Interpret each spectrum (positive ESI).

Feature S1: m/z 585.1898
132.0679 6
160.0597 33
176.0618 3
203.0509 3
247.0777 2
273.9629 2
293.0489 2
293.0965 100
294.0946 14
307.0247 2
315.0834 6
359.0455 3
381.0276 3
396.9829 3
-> The ion is C20H33N4O16+. Likely class: Carboxylic acids and derivatives. Eluted at 22 s.
Peaks:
  160.0597 C6H10NO4+
  293.0965 C10H17N2O8+

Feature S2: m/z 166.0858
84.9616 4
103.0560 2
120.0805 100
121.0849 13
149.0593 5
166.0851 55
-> Best structure, with high confidence: Phenylalanine, NC(Cc1ccccc1)C(=O)O (C9H11NO2, [M+H]+). Likely class: Carboxylic acids and derivatives. Eluted at 37 s.
Peaks:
  120.0805 C8H10N+ phenylalanine immonium
  149.0593 C9H9O2+ loss of NH3
  166.0851 C9H12NO2+ (precursor)
Chance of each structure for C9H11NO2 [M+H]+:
  Phenylalanine, NC(Cc1ccccc1)C(=O)O (0.93)
  not listed (0.07)

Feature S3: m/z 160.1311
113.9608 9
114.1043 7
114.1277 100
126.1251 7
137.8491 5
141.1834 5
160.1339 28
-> The ion is C8H18NO2+. Likely class: Carboxylic acids and derivatives. Eluted at 137 s.
Peaks:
  114.1277 C7H16N+ loss of CH2O2
  160.1339 C8H18NO2+ (precursor)

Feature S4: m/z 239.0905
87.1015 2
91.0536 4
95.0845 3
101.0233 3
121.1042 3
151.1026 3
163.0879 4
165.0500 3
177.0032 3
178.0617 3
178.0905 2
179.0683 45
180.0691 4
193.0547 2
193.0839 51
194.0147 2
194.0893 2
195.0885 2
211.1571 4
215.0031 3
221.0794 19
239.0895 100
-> Ion C12H15O5+, likely [M+H]+ of C12H14O5; structure open. Eluted at 162 s.
Peaks:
  91.0536 C7H7+
  95.0845 C7H11+
  101.0233 C4H5O3+
  179.0683 C10H11O3+ loss of C2H4O2
  193.0839 C11H13O3+ loss of CH2O2
  221.0794 C12H13O4+ loss of H2O
  239.0895 C12H15O5+ (precursor)
Chance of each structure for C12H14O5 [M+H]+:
  3-carboxy-4-methyl-5-propylene-2-furanpropanoic acid, CC=Cc1oc(CCC(=O)O)c(C(=O)O)c1C (0.35)
  3,4-dimethyl-5-carboxyethyl-2-furanacrylic acid, Cc1c(C=CC(=O)O)oc(CCC(=O)O)c1C (0.14)
  CC1=CC(=O)C(CC(=O)O)(CC(=O)O)C(C)=C1 (0.04)
  CC1=CC=C(C)C(CC(=O)O)(CC(=O)O)C1=O (0.03)
  not listed (0.44)

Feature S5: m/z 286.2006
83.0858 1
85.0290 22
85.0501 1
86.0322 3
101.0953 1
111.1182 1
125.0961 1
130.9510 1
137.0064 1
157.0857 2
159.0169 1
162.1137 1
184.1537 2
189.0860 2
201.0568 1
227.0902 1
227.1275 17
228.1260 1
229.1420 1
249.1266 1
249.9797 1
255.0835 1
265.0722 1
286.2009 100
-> The ion is C15H28NO4+. Likely class: Fatty Acyls. Eluted at 173 s.
Peaks:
  83.0858 C6H11+
  85.0290 C4H5O2+
  101.0953 C6H13O+
  125.0961 C8H13O+
  157.0857 C8H13O3+
  227.1275 C12H19O4+ loss of C3H9N
  229.1420 C12H21O4+ loss of C3H7N
  286.2009 C15H28NO4+ (precursor)

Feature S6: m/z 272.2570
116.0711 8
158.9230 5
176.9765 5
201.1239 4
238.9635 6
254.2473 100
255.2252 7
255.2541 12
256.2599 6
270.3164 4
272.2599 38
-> The ion is C16H34NO2+. Eluted at 225 s.
Peaks:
  116.0711 C5H10NO2+
  254.2473 C16H32NO+ loss of H2O
  272.2599 C16H34NO2+ (precursor)

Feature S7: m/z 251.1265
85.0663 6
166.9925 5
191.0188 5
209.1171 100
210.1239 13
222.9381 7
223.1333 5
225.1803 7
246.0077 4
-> The ion is C14H19O4+. Eluted at 232 s.
Peaks:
  209.1171 C12H17O3+ loss of C2H2O
  223.1333 C13H19O3+ loss of CO
Chance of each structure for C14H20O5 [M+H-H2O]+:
  CCCCCc1oc(CCC(=O)O)c(C(=O)O)c1C (0.25)
  not listed (0.75)

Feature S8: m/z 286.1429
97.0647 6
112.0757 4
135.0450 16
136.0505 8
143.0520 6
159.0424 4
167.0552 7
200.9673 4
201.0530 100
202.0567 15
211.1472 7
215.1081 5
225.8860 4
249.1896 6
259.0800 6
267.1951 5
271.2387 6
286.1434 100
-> The ion is C17H20NO3+. Likely class: Benzodioxoles. Eluted at 235 s.
Peaks:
  97.0647 C6H9O+
  112.0757 C6H10NO+
  135.0450 C8H7O2+
  201.0530 C12H9O3+ loss of C5H11N
  211.1472 C16H19+ loss of CHNO3
  286.1434 C17H20NO3+ (precursor)

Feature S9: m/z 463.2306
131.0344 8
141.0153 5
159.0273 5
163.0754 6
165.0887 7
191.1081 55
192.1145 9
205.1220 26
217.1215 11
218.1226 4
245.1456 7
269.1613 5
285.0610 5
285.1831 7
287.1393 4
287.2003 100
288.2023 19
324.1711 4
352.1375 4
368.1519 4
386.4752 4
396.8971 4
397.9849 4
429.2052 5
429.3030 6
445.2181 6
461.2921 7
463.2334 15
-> The ion is C25H35O8+. Eluted at 243 s.
Peaks:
  131.0344 C5H7O4+
  159.0273 C6H7O5+
  163.0754 C10H11O2+
  165.0887 C10H13O2+
  205.1220 C13H17O2+
  217.1215 C14H17O2+
  285.0610 C12H13O8+
  285.1831 C19H25O2+
  287.2003 C19H27O2+
  445.2181 C25H33O7+ loss of H2O
  463.2334 C25H35O8+ (precursor)

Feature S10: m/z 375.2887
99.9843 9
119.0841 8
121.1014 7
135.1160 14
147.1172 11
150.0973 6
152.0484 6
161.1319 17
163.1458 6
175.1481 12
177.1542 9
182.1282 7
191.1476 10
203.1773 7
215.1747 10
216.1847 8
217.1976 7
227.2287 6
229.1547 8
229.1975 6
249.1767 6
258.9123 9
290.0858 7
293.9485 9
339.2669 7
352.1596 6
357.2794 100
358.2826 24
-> The ion is C24H39O3+. Likely class: Steroids and steroid derivatives. Eluted at 246 s.
Peaks:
  119.0841 C9H11+
  121.1014 C9H13+
  135.1160 C10H15+
  147.1172 C11H15+
  161.1319 C12H17+
  163.1458 C12H19+
  175.1481 C13H19+
  203.1773 C15H23+
  339.2669 C24H35O+ loss of 2 H2O
  357.2794 C24H37O2+ loss of H2O

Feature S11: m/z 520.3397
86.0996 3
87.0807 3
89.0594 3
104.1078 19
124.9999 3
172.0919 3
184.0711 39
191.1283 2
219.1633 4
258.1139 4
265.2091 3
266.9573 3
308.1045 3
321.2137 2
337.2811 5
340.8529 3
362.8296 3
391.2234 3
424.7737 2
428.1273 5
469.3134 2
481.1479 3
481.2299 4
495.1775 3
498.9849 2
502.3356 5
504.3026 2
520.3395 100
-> [M+H]+ of LPC 18:2, C26H50NO7P (rule-based lipid annotation). Eluted at 255 s.
Peaks:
  87.0807 C5H11O+
  104.1078 C5H14NO+
  124.9999 C2H6O4P+
  184.0711 C5H15NO4P+
  191.1283 C9H19O4+
  258.1139 C15H16NO3+
  391.2234 C19H36O6P+
  504.3026 C25H47NO7P+ loss of CH4
  520.3395 C26H51NO7P+ (precursor)

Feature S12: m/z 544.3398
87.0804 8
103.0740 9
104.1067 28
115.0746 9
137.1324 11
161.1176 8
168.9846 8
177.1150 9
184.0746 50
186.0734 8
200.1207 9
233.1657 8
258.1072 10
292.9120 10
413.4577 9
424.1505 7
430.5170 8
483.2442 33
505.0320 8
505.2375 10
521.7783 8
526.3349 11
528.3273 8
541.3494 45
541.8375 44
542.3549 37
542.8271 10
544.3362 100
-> Level 3: LPC 20:4 | C28H50NO7P | [M+H]+. Eluted at 255 s.
Peaks:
  87.0804 C5H11O+
  103.0740 C5H11O2+
  104.1067 C5H14NO+
  115.0746 C6H11O2+
  137.1324 C10H17+
  161.1176 C8H17O3+
  184.0746 C12H10NO+
  186.0734 C8H12NO4+
  258.1072 C8H21NO6P+
  544.3362 C28H51NO7P+ (precursor)

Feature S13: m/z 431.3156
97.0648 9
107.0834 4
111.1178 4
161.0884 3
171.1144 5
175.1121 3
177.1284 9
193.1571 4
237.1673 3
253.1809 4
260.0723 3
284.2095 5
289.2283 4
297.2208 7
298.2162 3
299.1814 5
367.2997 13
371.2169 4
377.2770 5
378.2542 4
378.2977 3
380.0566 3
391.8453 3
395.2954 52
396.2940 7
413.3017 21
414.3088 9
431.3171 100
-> The ion is C27H43O4+. Likely class: Steroids and steroid derivatives. Eluted at 264 s.
Peaks:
  97.0648 C6H9O+
  107.0834 C8H11+
  111.1178 C8H15+
  171.1144 C13H15+
  175.1121 C12H15O+
  177.1284 C12H17O+
  193.1571 C13H21O+
  253.1809 C15H25O3+
  297.2208 C21H29O+
  367.2997 C26H39O+ loss of CH2O2 + H2O
  395.2954 C27H39O2+ loss of 2 H2O
  413.3017 C27H41O3+ loss of H2O
  431.3171 C27H43O4+ (precursor)

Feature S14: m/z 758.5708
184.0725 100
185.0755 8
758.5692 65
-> Ion C42H81NO8P+, likely [M+H]+ of C42H80NO8P; structure open. Likely class: Glycerophospholipids. Eluted at 307 s.
Peaks:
  184.0725 C5H15NO4P+
  758.5692 C42H81NO8P+ (precursor)

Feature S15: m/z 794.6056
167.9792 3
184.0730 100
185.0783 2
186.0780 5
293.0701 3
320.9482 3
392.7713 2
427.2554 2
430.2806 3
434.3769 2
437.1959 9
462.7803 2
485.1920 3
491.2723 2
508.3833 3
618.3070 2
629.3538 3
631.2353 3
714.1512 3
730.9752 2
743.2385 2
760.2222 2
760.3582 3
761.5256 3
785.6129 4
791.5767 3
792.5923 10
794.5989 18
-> [M+H]+ of PC O-38:5, C46H84NO7P (rule-based lipid annotation). Eluted at 336 s.

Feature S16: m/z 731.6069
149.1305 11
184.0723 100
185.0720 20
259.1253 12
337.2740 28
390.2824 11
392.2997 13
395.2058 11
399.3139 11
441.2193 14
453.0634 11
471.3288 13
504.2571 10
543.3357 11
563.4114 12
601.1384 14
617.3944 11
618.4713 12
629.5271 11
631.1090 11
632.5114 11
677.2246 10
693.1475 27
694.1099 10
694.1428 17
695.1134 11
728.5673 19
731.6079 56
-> [M+H]+ of SM 36:1;O2, C41H83N2O6P (rule-based lipid annotation). Eluted at 349 s.
Peaks:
  149.1305 C11H17+
  184.0723 C5H15NO4P+
  563.4114 C29H60N2O6P+
  629.5271 C37H74O5P+
  632.5114 C39H71NO3P+ loss of C2H13NO3
  731.6079 C41H84N2O6P+ (precursor)

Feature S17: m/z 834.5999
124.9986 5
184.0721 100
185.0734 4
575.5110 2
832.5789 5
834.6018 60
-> PC 40:6, C48H84NO8P, [M+H]+; phosphatidylcholine by its class-specific fragments. Sum composition; the individual chains are not resolved. Eluted at 352 s.
Peaks:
  124.9986 C2H6O4P+
  184.0721 C5H15NO4P+
  834.6018 C48H85NO8P+ (precursor)

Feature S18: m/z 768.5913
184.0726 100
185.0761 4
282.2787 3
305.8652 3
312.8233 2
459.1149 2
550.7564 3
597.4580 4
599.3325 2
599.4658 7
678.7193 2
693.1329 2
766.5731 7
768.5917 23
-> Level 3: PC O-36:4 | C44H82NO7P | [M+H]+. Eluted at 352 s.
Peaks:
  184.0726 C5H15NO4P+
  768.5917 C44H83NO7P+ (precursor)

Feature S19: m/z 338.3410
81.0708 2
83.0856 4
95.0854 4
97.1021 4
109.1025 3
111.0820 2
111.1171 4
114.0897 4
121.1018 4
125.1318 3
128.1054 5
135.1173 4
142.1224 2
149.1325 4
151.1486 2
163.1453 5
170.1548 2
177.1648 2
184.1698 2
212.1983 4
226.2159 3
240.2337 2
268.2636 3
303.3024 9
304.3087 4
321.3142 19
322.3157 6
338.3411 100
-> Lipid FA 22:1 amide (C22H43NO, [M+H]+); chains and positions are not fixed. Eluted at 355 s.
Peaks:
  81.0708 C6H9+
  83.0856 C6H11+
  95.0854 C7H11+
  97.1021 C7H13+
  111.1171 C8H15+
  114.0897 C6H12NO+
  121.1018 C9H13+
  125.1318 C9H17+
  128.1054 C7H14NO+
  135.1173 C10H15+
  142.1224 C8H16NO+
  149.1325 C11H17+
  151.1486 C11H19+
  170.1548 C10H20NO+
  177.1648 C13H21+
  184.1698 C11H22NO+
  212.1983 C13H26NO+
  226.2159 C14H28NO+
  268.2636 C17H34NO+ loss of C5H10
  303.3024 C22H39+ loss of H2O + NH3
  321.3142 C22H41O+ loss of NH3
  338.3411 C22H44NO+ (precursor)

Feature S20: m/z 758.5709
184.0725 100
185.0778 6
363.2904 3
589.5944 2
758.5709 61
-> Fragments are those of a phosphatidylcholine. Mass fits PC 34:2, C42H80NO8P, as [M+H]+. Only the total of carbons and double bonds is known. Eluted at 361 s.
Peaks:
  184.0725 C5H15NO4P+
  758.5709 C42H81NO8P+ (precursor)

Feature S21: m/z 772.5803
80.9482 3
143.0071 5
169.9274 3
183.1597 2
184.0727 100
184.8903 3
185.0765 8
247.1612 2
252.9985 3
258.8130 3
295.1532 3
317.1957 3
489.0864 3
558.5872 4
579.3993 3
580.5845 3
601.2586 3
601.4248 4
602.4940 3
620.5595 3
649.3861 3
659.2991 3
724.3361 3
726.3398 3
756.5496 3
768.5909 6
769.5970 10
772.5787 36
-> Ion formula probably C43H83NO8P+. Likely class: Glycerophospholipids. Eluted at 371 s.
Peaks:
  184.0727 C5H15NO4P+
  601.4248 C33H62O7P+
  772.5787 C43H83NO8P+ (precursor)

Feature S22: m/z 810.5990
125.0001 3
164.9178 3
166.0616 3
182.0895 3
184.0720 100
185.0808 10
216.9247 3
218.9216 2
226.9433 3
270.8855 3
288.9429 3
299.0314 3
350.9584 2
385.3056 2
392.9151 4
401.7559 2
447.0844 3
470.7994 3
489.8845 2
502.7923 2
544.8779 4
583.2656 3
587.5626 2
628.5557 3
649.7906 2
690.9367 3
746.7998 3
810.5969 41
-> PC 38:4, C46H84NO8P, [M+H]+; phosphatidylcholine by its class-specific fragments. Eluted at 440 s.
Peaks:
  184.0720 C5H15NO4P+
  185.0808 C9H13O4+
  810.5969 C46H85NO8P+ (precursor)

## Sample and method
Source: Homo sapiens
Instrument: maXis
Dataset: DrugMetabolism
